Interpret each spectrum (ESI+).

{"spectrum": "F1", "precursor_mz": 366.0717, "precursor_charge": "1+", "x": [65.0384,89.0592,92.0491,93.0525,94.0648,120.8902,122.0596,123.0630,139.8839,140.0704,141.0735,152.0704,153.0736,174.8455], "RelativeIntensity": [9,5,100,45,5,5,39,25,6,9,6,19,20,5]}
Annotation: Precursor ion composition C16H14F2N3O3S+; no structure assigned. It comes off at 7.2 min. CE 35.
Assigned peaks: 65.0384 = C5H5+ | 92.0491 = C6H6N+ | 94.0648 = C6H8N+ | 122.0596 = C7H8NO+

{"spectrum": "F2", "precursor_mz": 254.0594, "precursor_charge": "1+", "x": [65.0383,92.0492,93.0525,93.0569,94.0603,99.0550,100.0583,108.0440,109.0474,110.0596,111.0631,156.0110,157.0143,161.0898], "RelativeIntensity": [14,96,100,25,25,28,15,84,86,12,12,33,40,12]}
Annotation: Ion C10H12N3O3S+, likely [M+H]+ of C10H11N3O3S; structure open. Likely class: Benzene and substituted derivatives. Confidence 1.00. It comes off at 7.2 min. CE 35.
Assigned peaks: 65.0383 = C5H5+ (loss of C5H7N3O3S) | 92.0492 = C6H6N+ (loss of C4H6N2O3S) | 93.0569 = C6H7N+• | 99.0550 = C4H7N2O+ (loss of C6H5NO2S) | 108.0440 = C6H6NO+ (loss of C4H6N2O2S) | 110.0596 = C6H8NO+ (loss of C4H4N2O2S) | 156.0110 = C6H6NO2S+ (loss of C4H6N2O)

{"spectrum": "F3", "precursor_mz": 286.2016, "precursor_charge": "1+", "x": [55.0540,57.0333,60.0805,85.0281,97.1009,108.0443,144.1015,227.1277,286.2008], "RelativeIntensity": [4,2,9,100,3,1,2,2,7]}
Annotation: The ion is C15H28NO4+. Likely class: Fatty Acyls. Confidence 1.00. It comes off at 7.2 min. CE 35.
Assigned peaks: 60.0805 = C3H10N+ | 85.0281 = C4H5O2+ | 286.2008 = C15H28NO4+ precursor

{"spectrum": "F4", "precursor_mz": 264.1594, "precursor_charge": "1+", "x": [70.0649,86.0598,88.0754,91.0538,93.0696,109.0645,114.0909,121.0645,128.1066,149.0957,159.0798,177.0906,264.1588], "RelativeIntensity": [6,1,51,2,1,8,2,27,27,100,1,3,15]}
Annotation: The ion is C15H22NO3+. Likely class: Organooxygen compounds. Confidence 1.00. It comes off at 7.3 min. CE 35.
Assigned peaks: 70.0649 = C4H8N+ (loss of C11H14O3) | 88.0754 = C4H10NO+ (loss of C11H12O2) | 109.0645 = C7H9O+ (loss of C8H13NO2) | 121.0645 = C8H9O+ (loss of C7H13NO2) | 128.1066 = C7H14NO+ (loss of C8H8O2) | 149.0957 = C10H13O+ (loss of C5H9NO2) | 264.1588 = C15H22NO3+ precursor

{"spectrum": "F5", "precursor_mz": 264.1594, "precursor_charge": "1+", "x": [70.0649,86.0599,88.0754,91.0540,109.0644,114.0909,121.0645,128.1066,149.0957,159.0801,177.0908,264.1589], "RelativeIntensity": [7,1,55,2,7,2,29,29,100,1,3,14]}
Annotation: The ion is C15H22NO3+. Likely class: Organooxygen compounds. Confidence 1.00. It comes off at 7.2 min. CE 35.
Assigned peaks: 70.0649 = C4H8N+ (loss of C11H14O3) | 88.0754 = C4H10NO+ (loss of C11H12O2) | 109.0644 = C7H9O+ (loss of C8H13NO2) | 121.0645 = C8H9O+ (loss of C7H13NO2) | 128.1066 = C7H14NO+ (loss of C8H8O2) | 149.0957 = C10H13O+ (loss of C5H9NO2) | 264.1589 = C15H22NO3+ precursor

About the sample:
Organism or sample type: Homo sapiens
MS platform: Thermo Orbitrap Fusion Lumos Tribrid
Study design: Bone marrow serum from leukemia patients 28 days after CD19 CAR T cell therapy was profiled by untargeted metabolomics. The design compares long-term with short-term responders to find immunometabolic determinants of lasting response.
Run details: time: day 28 after CAR T infusion; clinical group: leukemia, short-term responder to CD19 CAR T therapy; method: reversed-phase positive; treatment: CD19 CAR T cell therapy; material: bone marrow serum
Study: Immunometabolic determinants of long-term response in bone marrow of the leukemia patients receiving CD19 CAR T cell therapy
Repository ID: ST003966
